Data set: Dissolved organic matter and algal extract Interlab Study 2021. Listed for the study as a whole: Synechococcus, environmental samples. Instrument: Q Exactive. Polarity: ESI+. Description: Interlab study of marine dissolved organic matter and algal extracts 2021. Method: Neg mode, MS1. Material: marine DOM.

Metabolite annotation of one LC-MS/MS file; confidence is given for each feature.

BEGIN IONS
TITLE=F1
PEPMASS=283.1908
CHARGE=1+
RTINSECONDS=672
55.0553 25 C4H7+
57.0710 51 C4H9+
67.0553 50 C5H7+
69.0710 57 C5H9+
71.0866 31 C5H11+
81.0709 73 C6H9+
83.0865 47 C6H11+
89.0607 38
93.0708 40 C7H9+
95.0864 100 C7H11+
97.0656 28 C6H9O+
97.1020 34 C7H13+
107.0863 50 C8H11+
109.1019 82 C8H13+
111.0448 48 C6H7O2+
111.0812 33 C7H11O+
119.0862 22 C9H11+
121.1018 61
123.0811 46
123.1174 39 C9H15+
125.0604 34 C7H9O2+
125.0966 23 C8H13O+
131.0862 22 C10H11+
135.1173 27 C10H15+
137.0966 25 C9H13O+
139.0758 42 C8H11O2+
149.0969 23 C10H13O+
153.0915 26 C9H13O2+
163.1485 28 C12H19+
167.1071 23 C10H15O2+
187.1486 50 C14H19+ (loss of C2H8O4)
195.1020 52 C11H15O3+ (loss of C5H12O)
205.1592 47 C14H21O+ (loss of C2H6O3)
233.1542 32 C15H21O2+ (loss of CH6O2)
251.1650 81 C15H23O3+ (loss of CH4O)
265.1229 24
END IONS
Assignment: The ion is C16H27O4+. (p = 1.00)

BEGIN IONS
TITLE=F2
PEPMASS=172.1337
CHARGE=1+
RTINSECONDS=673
55.0553 8 C4H7+
57.0346 3
57.0710 2
59.0502 6 C3H7O+
67.0553 59 C5H7+
68.0586 2
69.0709 5 C5H9+
71.0502 4 C4H7O+
72.0454 2
81.0709 7 C6H9+ (loss of C3H9NO2)
83.0865 9 C6H11+ (loss of C3H7NO2)
85.0658 3
89.0718 2
90.9041 3
91.0551 3
93.0708 5 C7H9+ (loss of C2H9NO2)
95.0864 8 C7H11+ (loss of C2H7NO2)
97.0657 2
107.0862 2
109.1019 100 C8H13+ (loss of CH5NO2)
110.1052 6
111.0811 7 C7H11O+ (loss of C2H7NO)
113.0604 4
116.1075 2
117.0706 2
119.0861 7 C9H11+ (loss of 2 H2O + NH3)
125.0967 3
131.0860 4
131.9304 2
137.0966 5 C9H13O+ (loss of H2O + NH3)
143.0860 2
145.1016 5
149.9408 9
155.1071 9 C9H15O2+ (loss of NH3)
156.0939 2
172.1333 2 precursor
END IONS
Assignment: The ion is C9H18NO2+. (p = 1.00)

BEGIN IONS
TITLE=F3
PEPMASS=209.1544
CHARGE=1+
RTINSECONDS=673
55.0553 6 C4H7+
67.0553 8 C5H7+
69.0709 20 C5H9+
79.0552 7 C6H7+
81.0708 16 C6H9+
83.0501 10 C5H7O+
83.0865 9 C6H11+
93.0707 19 C7H9+
95.0863 19 C7H11+
99.0449 9 C5H7O2+
107.0863 22 C8H11+
109.0656 10 C7H9O+
109.1019 11 C8H13+
111.0448 7 C6H7O2+ (loss of C7H14)
111.0812 7 C7H11O+ (loss of C6H10O)
111.1176 19 C8H15+ (loss of C5H6O2)
113.0604 8 C6H9O2+ (loss of C7H12)
117.9602 7
121.1018 23
123.0810 11
123.1174 9 C9H15+ (loss of C4H6O2)
133.1018 7
135.0810 14 C9H11O+ (loss of C4H10O)
135.1173 23 C10H15+ (loss of C3H6O2)
139.1123 8 C9H15O+ (loss of C4H6O)
149.0966 19 C10H13O+ (loss of C3H8O)
149.1330 17 C11H17+ (loss of C2H4O2)
151.0757 9 C9H11O2+ (loss of C4H10)
151.1123 8 C10H15O+ (loss of C3H6O)
163.1121 10 C11H15O+ (loss of C2H6O)
163.1485 9 C12H19+ (loss of CH2O2)
167.1073 16 C10H15O2+ (loss of C3H6)
173.1330 7 C13H17+ (loss of 2 H2O)
191.1070 7
191.1436 11 C13H19O+ (loss of H2O)
209.1539 100 precursor
END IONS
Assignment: The ion is C13H21O2+. (p = 0.98)

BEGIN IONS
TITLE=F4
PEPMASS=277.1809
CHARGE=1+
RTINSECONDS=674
57.0710 16 C4H9+
69.0710 16 C5H9+
81.0709 18 C6H9+
93.0707 15 C7H9+
95.0864 27 C7H11+
105.0708 11 C8H9+
107.0862 22 C8H11+
109.1019 26 C8H13+
119.0863 16 C9H11+
121.1018 23
123.0810 24
123.1175 16 C9H15+
133.1016 17
135.0811 10 C9H11O+
135.1172 13 C10H15+
137.0967 14 C9H13O+
145.1014 10 C11H13+
147.1174 11 C11H15+
149.1331 11 C11H17+
157.1019 12 C12H13+
159.1176 15 C12H15+
161.0965 13 C11H13O+
161.1329 11 C12H17+
171.1173 11 C13H15+
175.1126 13 C12H15O+
179.1069 14 C11H15O2+ (loss of C6H10O)
199.1488 13 C15H19+ (loss of C2H6O3)
203.1437 10 C14H19O+ (loss of C3H6O2)
217.1234 15 C14H17O2+ (loss of C3H8O)
217.1590 22 C15H21O+ (loss of C2H4O2)
219.1390 11 C14H19O2+ (loss of C3H6O)
235.1698 59 C15H23O2+ (loss of C2H2O)
245.1541 24 C16H21O2+ (loss of CH4O)
259.1704 13 C17H23O2+ (loss of H2O)
259.2064 11
277.1808 100 precursor
END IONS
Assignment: The ion is C17H25O3+. (p = 1.00)

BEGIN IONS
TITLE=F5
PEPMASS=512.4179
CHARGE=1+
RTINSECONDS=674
55.0554 1
57.0710 3
59.0503 2
69.0709 2
71.0866 3
73.0659 2
81.0710 1
83.0864 2
85.1021 1
87.0451 3
89.0606 100 C4H9O2+
90.0643 3
93.0709 1
95.0500 2
95.0863 3
97.0658 1
107.0712 2
107.0863 3
109.0657 2
109.1019 3
113.0605 2
121.1018 2
123.0812 2
123.1172 2
125.0971 1
130.0869 2
131.0706 2
133.0864 67
134.0899 3
139.0758 1
177.1129 15 C8H17O4+
221.1384 3
239.1489 3
283.1759 3
327.2022 41 C14H31O8+
328.2066 4
END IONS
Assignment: Likely formula C26H54O8 ([M+NH4]+, ion C26H58NO8+). Class: Organooxygen compounds. (p = 0.94).
Ranked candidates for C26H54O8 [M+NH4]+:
Dodecylheptaglycol, CCCCCCCCCCCCOCCOCCOCCOCCOCCOCCOCCO 0.30
CCCCCCCCCCC(C)OCCOCCOCCOCCOCCOCCOCCO (in silico) 0.05
none of these 0.65

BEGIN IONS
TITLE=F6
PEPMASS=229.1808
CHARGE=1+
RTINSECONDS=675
55.0553 14 C4H7+
57.0346 27 C3H5O+
57.0710 27 C4H9+
58.0662 9
67.0553 20 C5H7+
69.0709 20 C5H9+
71.0502 18 C4H7O+
81.0709 45 C6H9+
83.0864 20 C6H11+
85.0657 26 C5H9O+
88.0765 11
93.0708 13 C7H9+
95.0864 100 C7H11+
97.1020 17 C7H13+
105.0707 11 C8H9+
107.0863 20 C8H11+
109.0655 14 C7H9O+
109.1019 43 C8H13+
111.0811 13 C7H11O+
119.0861 19 C9H11+
121.1018 11
123.0810 13
133.1016 14
145.1015 12 C11H13+ (loss of C2H12O3)
151.1486 39 C11H19+ (loss of C2H6O3)
159.1174 10 C12H15+ (loss of CH10O3)
161.1331 21 C12H17+ (loss of CH8O3)
169.1020 14
173.0971 9
173.1325 10
179.1439 10 C12H19O+ (loss of CH6O2)
183.1174 15
187.1124 15
201.1280 23
211.1128 14
215.1650 41 C12H23O3+ (loss of CH2)
END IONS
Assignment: Likely formula C13H24O3 ([M+H]+, ion C13H25O3+). (p = 0.92)

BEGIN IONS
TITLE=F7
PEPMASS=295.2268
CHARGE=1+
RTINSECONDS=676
55.0551 24 C4H7+
57.0708 60 C4H9+
67.0551 27 C5H7+
69.0707 60 C5H9+
81.0706 48 C6H9+
83.0862 42 C6H11+
85.0655 22 C5H9O+
93.0705 34 C7H9+
95.0861 78 C7H11+
97.0653 37 C6H9O+
97.1016 22 C7H13+
99.0446 33 C5H7O2+
107.0859 51 C8H11+
109.0651 25 C7H9O+
109.1016 100 C8H13+
111.0808 27 C7H11O+
119.0858 33 C9H11+
121.1013 58
123.0806 81
123.1170 49 C9H15+
125.0962 26 C8H13O+
127.1118 23 C8H15O+
133.1012 34
135.1168 41 C10H15+
137.0961 49 C9H13O+
147.1168 22 C11H15+
149.1325 47 C11H17+
159.1167 25 C12H15+
161.1324 23 C12H17+
198.0807 81
235.1687 23
254.1431 76
263.1642 28
263.2006 24 C17H27O2+ (loss of CH4O)
277.2162 30 C18H29O2+ (loss of H2O)
295.2269 53 precursor
END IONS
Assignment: The ion is C18H31O3+. (p = 1.00)

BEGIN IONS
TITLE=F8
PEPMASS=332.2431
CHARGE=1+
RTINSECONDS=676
67.0551 20 C5H7+
69.0707 14 C5H9+
81.0706 27 C6H9+
83.0863 10 C6H11+
93.0704 10 C7H9+
95.0861 37 C7H11+
97.0654 10 C6H9O+
107.0861 17 C8H11+
109.0650 9 C7H9O+
109.1016 29 C8H13+
111.0443 9 C6H7O2+
111.0809 10 C7H11O+
119.0858 12 C9H11+
121.1014 32
123.0808 18
123.1171 16 C9H15+
131.0858 12 C10H11+
133.1012 9
135.1171 9 C10H15+
137.0961 10 C9H13O+
145.1010 12 C11H13+
149.0965 9 C10H13O+
159.1168 9 C12H15+
163.1484 9 C12H19+
165.0547 100 C9H9O3+
181.1585 9 C12H21O+
187.1481 56 C14H19+
189.1639 15 C14H21+
205.1586 42 C14H21O+
207.1740 11 C14H23O+
223.1683 12
233.1537 13 C15H21O2+ (loss of C2H13NO3)
237.1848 67 C15H25O2+ (loss of C2H9NO3)
251.1640 23 C15H23O3+ (loss of C2H11NO2)
269.1746 40 C15H25O4+ (loss of C2H9NO)
283.1920 19 C16H27O4+ (loss of CH7NO)
END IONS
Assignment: Likely formula C17H30O5 ([M+NH4]+, ion C17H34NO5+). (p = 0.93)

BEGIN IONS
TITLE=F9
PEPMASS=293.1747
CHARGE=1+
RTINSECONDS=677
57.0708 47 C4H9+
67.0551 27 C5H7+
69.0707 62 C5H9+
81.0706 49 C6H9+
83.0862 36 C6H11+
93.0704 33 C7H9+
95.0861 75 C7H11+
97.0653 26 C6H9O+
107.0859 55 C8H11+
109.0652 30 C7H9O+
109.1016 87 C8H13+
111.0444 20 C6H7O2+
111.0808 28 C7H11O+
119.0858 46 C9H11+
121.1014 60
123.0806 100
123.1171 50 C9H15+
125.0961 23 C8H13O+
133.1012 30
135.0804 22 C9H11O+
135.1168 28 C10H15+
137.0960 36 C9H13O+
145.1011 24 C11H13+
147.1168 23 C11H15+
149.0961 27 C10H13O+
149.1327 27 C11H17+
151.1116 22 C10H15O+
159.1166 23 C12H15+
163.1117 22 C11H15O+
173.1325 23 C13H17+
215.1431 21 C15H19O+ (loss of C2H6O3)
219.1377 44 C14H19O2+ (loss of C3H6O2)
233.1533 32
261.1486 30 C16H21O3+ (loss of CH4O)
275.2009 31
293.1746 59 precursor
END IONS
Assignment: The ion is C17H25O4+. (p = 1.00)

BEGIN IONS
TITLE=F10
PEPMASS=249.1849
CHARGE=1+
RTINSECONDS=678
57.0707 9 C4H9+
69.0707 16 C5H9+
81.0706 15 C6H9+
93.0704 11 C7H9+
95.0497 8 C6H7O+
95.0861 21 C7H11+
105.0703 10 C8H9+
107.0859 19 C8H11+
109.0651 8 C7H9O+
109.1016 23 C8H13+
119.0858 17 C9H11+
121.1013 20
123.0806 14
123.1170 11 C9H15+
133.1012 22
135.1168 10 C10H15+
137.0961 11 C9H13O+
147.1168 20 C11H15+
161.0961 9 C11H13O+ (loss of C5H12O)
161.1325 16 C12H17+ (loss of C4H8O2)
163.1481 12 C12H19+ (loss of C4H6O2)
165.1273 9 C11H17O+ (loss of C5H8O)
171.1168 11 C13H15+ (loss of C3H10O2)
173.1326 11 C13H17+ (loss of C3H8O2)
175.1117 10 C12H15O+ (loss of C4H10O)
175.1482 11 C13H19+ (loss of C3H6O2)
189.1273 18 C13H17O+ (loss of C3H8O)
189.1639 17 C14H21+ (loss of C2H4O2)
203.1795 16 C15H23+ (loss of CH2O2)
207.1378 12 C13H19O2+ (loss of C3H6)
213.1638 23 C16H21+ (loss of 2 H2O)
217.1220 10
221.1899 10 C15H25O+ (loss of CO)
231.1743 22 C16H23O+ (loss of H2O)
232.0887 15
249.1851 100 precursor
END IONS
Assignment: The ion is C16H25O2+. (p = 1.00)

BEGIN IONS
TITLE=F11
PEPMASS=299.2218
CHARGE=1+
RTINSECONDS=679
55.0552 29 C4H7+
57.0708 44 C4H9+
67.0551 29 C5H7+
69.0707 64 C5H9+
71.0864 30 C5H11+
81.0706 62 C6H9+
83.0862 60 C6H11+
85.0655 19 C5H9O+
93.0704 27 C7H9+
95.0861 73 C7H11+
97.0653 24 C6H9O+
97.1018 41 C7H13+
107.0860 33 C8H11+
109.1016 56 C8H13+
111.0446 17 C6H7O2+
111.0809 24 C7H11O+
111.1172 25 C8H15+
113.0599 18 C6H9O2+
119.0858 28 C9H11+
121.1014 37
123.0807 23
123.1170 30 C9H15+
125.0962 18 C8H13O+
133.1012 33
135.1169 21 C10H15+
137.0962 30 C9H13O+
147.1168 29 C11H15+
151.1117 21 C10H15O+
161.1322 18 C12H17+
203.1793 34 C15H23+ (loss of C2H8O4)
221.1901 28 C15H25O+ (loss of C2H6O3)
231.1739 18
239.2003 23
249.1848 100 C16H25O2+ (loss of CH6O2)
257.2665 67
267.1955 81 C16H27O3+ (loss of CH4O)
END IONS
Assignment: Likely formula C17H30O4 ([M+H]+, ion C17H31O4+). (p = 0.94)

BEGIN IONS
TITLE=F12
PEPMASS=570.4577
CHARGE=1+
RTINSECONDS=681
55.0551 2
57.0708 7 C4H9+
59.0501 3
69.0707 4 C5H9+
71.0864 7 C5H11+
73.0656 2
81.0705 4
83.0862 3
85.1018 4
87.0447 5 C4H7O2+
89.0603 100 C4H9O2+
93.0705 2
95.0861 6 C7H11+
97.0654 4 C6H9O+
97.1020 3
107.0708 4 C4H11O3+
107.0860 4
109.0652 3
109.1015 7 C8H13+
111.0810 2
113.0601 3
119.0858 2
121.1015 4
123.0807 6
123.1171 4
130.0863 3
133.0860 61
134.0891 3
137.0962 3
139.0749 2
177.1121 21 C8H17O4+
221.1371 2
283.1744 3
327.2017 3
371.2272 25
372.2307 3
END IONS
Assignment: Likely formula C29H60O9 ([M+NH4]+, ion C29H64NO9+). Class: Organooxygen compounds. (p = 0.92).
Ranked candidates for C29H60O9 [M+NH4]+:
CCCCCCCCCCCC(C)OCCOCCOCCOCCOCCOCCOCCOCCO 0.26
CCCCCCCCCCCCCOCCOCCOCCOCCOCCOCCOCCOCCO 0.14
CCCCCCCCCCC(CC)OCCOCCOCCOCCOCCOCCOCCOCCO (in silico) 0.04
CCCCCCC(CCCCCC)OCCOCCOCCOCCOCCOCCOCCOCCO (in silico) 0.03
none of these 0.53

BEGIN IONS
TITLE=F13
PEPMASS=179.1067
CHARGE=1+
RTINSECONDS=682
55.0552 4 C4H7+
57.0344 6 C3H5O+
67.0550 10 C5H7+
69.0707 8 C5H9+
72.9379 5
81.0706 19 C6H9+ (loss of C5H6O2)
90.9482 7
91.0549 8 C7H7+ (loss of C4H8O2)
93.0704 12 C7H9+ (loss of C4H6O2)
95.0496 5 C6H7O+ (loss of C5H8O)
95.0861 41 C7H11+ (loss of C4H4O2)
105.0703 13 C8H9+ (loss of C3H6O2)
107.0859 11 C8H11+ (loss of C3H4O2)
109.0651 10 C7H9O+ (loss of C4H6O)
109.1015 25 C8H13+ (loss of C3H2O2)
113.9639 22
119.0858 24 C9H11+ (loss of C2H4O2)
121.0650 12 C8H9O+ (loss of C3H6O)
121.1014 32
123.0806 12
123.1169 9 C9H15+ (loss of C2O2)
131.9743 20
133.1012 24
135.0804 5 C9H11O+ (loss of C2H4O)
135.1168 7 C10H15+ (loss of CO2)
136.0884 10
137.0600 6 C8H9O2+ (loss of C3H6)
137.0960 100 C9H13O+ (loss of C2H2O)
137.1319 5
138.0995 6
151.0752 5 C9H11O2+ (loss of C2H4)
151.1117 10 C10H15O+ (loss of CO)
161.0961 24 C11H13O+ (loss of H2O)
161.1324 20
162.1268 8
179.1066 96 precursor
END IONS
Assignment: The ion is C11H15O2+. Class: Organooxygen compounds. (p = 1.00)

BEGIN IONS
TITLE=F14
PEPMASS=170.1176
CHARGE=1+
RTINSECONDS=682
55.0187 9 C3H3O+
55.0551 51 C4H7+
57.0344 16 C3H5O+
57.0708 10 C4H9+
67.0551 33 C5H7+
69.0707 26 C5H9+
72.0452 14 C3H6NO+ (loss of C6H10O)
79.0549 58 C6H7+ (loss of C3H9NO2)
81.0706 47 C6H9+ (loss of C3H7NO2)
83.0862 50 C6H11+ (loss of C3H5NO2)
89.0715 16
91.0547 14 C7H7+ (loss of C2H9NO2)
93.0580 10 C6H7N+•
93.0704 83 C7H9+ (loss of C2H7NO2)
95.0861 14 C7H11+ (loss of C2H5NO2)
97.0653 11 C6H9O+ (loss of C3H7NO)
97.1017 49 C7H13+ (loss of C2H3NO2)
107.0859 100 C8H11+ (loss of CH5NO2)
109.0651 48 C7H9O+ (loss of C2H7NO)
109.1016 20 C8H13+ (loss of CH3NO2)
110.0683 12
111.0444 15 C6H7O2+ (loss of C3H9N)
111.0807 51 C7H11O+ (loss of C2H5NO)
113.0600 18 C6H9O2+ (loss of C3H7N)
117.0700 10 C9H9+ (loss of 2 H2O + NH3)
123.0806 21
124.1122 18 C8H14N+ (loss of CH2O2)
125.0962 89 C8H13O+ (loss of CH3NO)
128.9507 30
135.0804 90 C9H11O+ (loss of H2O + NH3)
142.1225 17 C8H16NO+ (loss of CO)
146.9612 33
152.1067 22 C9H14NO+ (loss of H2O)
153.0909 37 C9H13O2+ (loss of NH3)
156.0931 13
170.1178 42 precursor
END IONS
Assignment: The ion is C9H16NO2+. (p = 1.00)

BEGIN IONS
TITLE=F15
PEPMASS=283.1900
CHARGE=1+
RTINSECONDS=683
55.0551 30 C4H7+
57.0707 58 C4H9+
67.0550 34 C5H7+
69.0706 71 C5H9+
71.0862 34 C5H11+
81.0705 60 C6H9+
83.0496 29 C5H7O+
83.0861 58 C6H11+
89.0602 73
93.0703 44 C7H9+
95.0859 92 C7H11+
97.0652 51 C6H9O+
97.1016 35 C7H13+
107.0857 50 C8H11+
109.0651 32 C7H9O+
109.1014 77 C8H13+
111.0444 28 C6H7O2+
111.0807 33 C7H11O+
113.0599 44 C6H9O2+
121.1012 68
123.0805 64
123.1169 35 C9H15+
125.0598 31 C7H9O2+
125.0960 24 C8H13O+
133.0857 30
135.0805 22 C9H11O+
135.1166 37 C10H15+
137.0958 38 C9H13O+
139.0752 29 C8H11O2+
163.1477 36 C12H19+
181.1584 100 C12H21O+
195.1013 23 C11H15O3+ (loss of C5H12O)
223.1692 35 C14H23O2+ (loss of C2H4O2)
233.1536 25 C15H21O2+ (loss of CH6O2)
251.1642 69 C15H23O3+ (loss of CH4O)
269.1741 72
END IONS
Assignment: The ion is C16H27O4+. (p = 0.97)

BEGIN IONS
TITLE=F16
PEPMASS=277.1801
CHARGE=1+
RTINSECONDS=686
57.0709 23 C4H9+
69.0708 25 C5H9+
81.0706 29 C6H9+
83.0863 16 C6H11+
93.0705 20 C7H9+
95.0861 45 C7H11+
107.0860 34 C8H11+
109.0652 15 C7H9O+
109.1017 44 C8H13+
119.0859 26 C9H11+
121.1015 36
123.0807 48
123.1171 20 C9H15+
133.1012 24
135.1170 23 C10H15+
137.0963 24 C9H13O+
145.1012 14 C11H13+
147.1168 19 C11H15+
149.1325 18 C11H17+
157.1012 16 C12H13+
159.1169 20 C12H15+
161.0962 22 C11H13O+
161.1325 16 C12H17+
171.1167 16 C13H15+
175.1120 18 C12H15O+
179.1067 15 C11H15O2+ (loss of C6H10O)
199.1481 35 C15H19+ (loss of C2H6O3)
203.1061 17
217.1230 17 C14H17O2+ (loss of C3H8O)
217.1589 28 C15H21O+ (loss of C2H4O2)
219.1384 18 C14H19O2+ (loss of C3H6O)
235.1693 43 C15H23O2+ (loss of C2H2O)
245.1535 57 C16H21O2+ (loss of CH4O)
259.1695 18 C17H23O2+ (loss of H2O)
259.2057 15
277.1801 100 precursor
END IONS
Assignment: The ion is C17H25O3+. (p = 1.00)

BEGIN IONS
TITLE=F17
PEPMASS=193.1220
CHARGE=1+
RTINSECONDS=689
67.0549 14 C5H7+
69.0706 15 C5H9+
79.0548 11 C6H7+
81.0705 27 C6H9+
83.0862 9 C6H11+
91.0546 15 C7H7+
93.0703 28 C7H9+
95.0495 11 C6H7O+ (loss of C6H10O)
95.0860 36 C7H11+ (loss of C5H6O2)
97.0651 10 C6H9O+ (loss of C6H8O)
105.0702 25 C8H9+ (loss of C4H8O2)
107.0858 49 C8H11+ (loss of C4H6O2)
109.0651 24 C7H9O+ (loss of C5H8O)
109.1014 54 C8H13+ (loss of C4H4O2)
111.9685 34
119.0493 19 C8H7O+ (loss of C4H10O)
119.0856 37 C9H11+ (loss of C3H6O2)
121.1013 18
123.0805 41
123.1168 39 C9H15+ (loss of C3H2O2)
129.9789 25
133.0647 10 C9H9O+ (loss of C3H8O)
133.1011 55
135.0803 47 C9H11O+ (loss of C3H6O)
135.1166 29 C10H15+ (loss of C2H2O2)
137.0959 18 C9H13O+ (loss of C3H4O)
137.1323 10 C10H17+ (loss of C2O2)
147.0804 11 C10H11O+ (loss of C2H6O)
147.1166 46 C11H15+ (loss of CH2O2)
151.0753 18 C9H11O2+ (loss of C3H6)
151.1116 67 C10H15O+ (loss of C2H2O)
153.0908 23 C9H13O2+ (loss of C3H4)
165.1271 16 C11H17O+ (loss of CO)
175.1115 47 C12H15O+ (loss of H2O)
175.1478 28
193.1216 100 precursor
END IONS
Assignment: The ion is C12H17O2+. (p = 1.00)

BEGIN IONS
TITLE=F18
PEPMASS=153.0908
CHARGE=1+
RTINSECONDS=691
55.0187 10 C3H3O+ (loss of C6H10O)
55.0550 13 C4H7+ (loss of C5H6O2)
57.0343 11 C3H5O+ (loss of C6H8O)
67.0549 20 C5H7+ (loss of C4H6O2)
69.0342 4 C4H5O+ (loss of C5H8O)
69.0706 12 C5H9+ (loss of C4H4O2)
71.0498 5 C4H7O+ (loss of C5H6O)
79.0548 80 C6H7+ (loss of C3H6O2)
80.0582 4
81.0340 5 C5H5O+ (loss of C4H8O)
81.0704 34 C6H9+ (loss of C3H4O2)
83.0497 8 C5H7O+ (loss of C4H6O)
83.0861 10 C6H11+ (loss of C3H2O2)
91.0546 19 C7H7+ (loss of C2H6O2)
93.0703 89 C7H9+ (loss of C2H4O2)
94.0736 8
95.0495 11 C6H7O+ (loss of C3H6O)
95.0859 7 C7H11+ (loss of C2H2O2)
97.0651 9 C6H9O+ (loss of C3H4O)
97.1015 10 C7H13+ (loss of C2O2)
105.0701 4
107.0493 6 C7H7O+ (loss of C2H6O)
107.0857 82 C8H11+ (loss of CH2O2)
108.0890 6
109.0650 48 C7H9O+ (loss of C2H4O)
109.1013 7 C8H13+ (loss of CO2)
110.0966 4
111.0806 100 C7H11O+ (loss of C2H2O)
112.0837 6
117.0699 23 C9H9+ (loss of 2 H2O)
123.0804 5
125.0960 34 C8H13O+ (loss of CO)
135.0802 84 C9H11O+ (loss of H2O)
135.1163 8
136.0835 10
153.0906 74 precursor
END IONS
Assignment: The ion is C9H13O2+. (p = 1.00)
